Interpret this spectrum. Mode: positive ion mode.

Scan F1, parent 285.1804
43.028	2
44.048	2
93.069	4	C7H9+
102.055	11	C4H8NO2+
104.070	4	C4H10NO2+
106.065	2	C7H8N+
121.077	2
121.102	5
123.081	2	C8H11O+
143.079	2
164.106	4	C10H14NO+
166.122	6	C10H16NO+
182.117	8	C10H16NO2+
184.132	2	C10H18NO2+
198.150	4
225.160	30	C12H21N2O2+
267.171	2	C14H23N2O3+
285.181	100	C14H25N2O4+ (precursor)
Assignment: Ion C14H25N2O4+, likely [M+H]+ of C14H24N2O4; structure open. Class: Carboxylic acids and derivatives. Confidence 0.75. RT = 8.0 min

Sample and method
Sample origin: Aspergillus section Flavi
Instrument: Agilent Quadrupole Time-of-Flight LC/MS
Material: agar culture plugs
Time: 7 days
Extract: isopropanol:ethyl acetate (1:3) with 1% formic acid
Medium: Czapek yeast agar (CYA)
Dataset: Chemodiversity in Aspergillus section Flavi
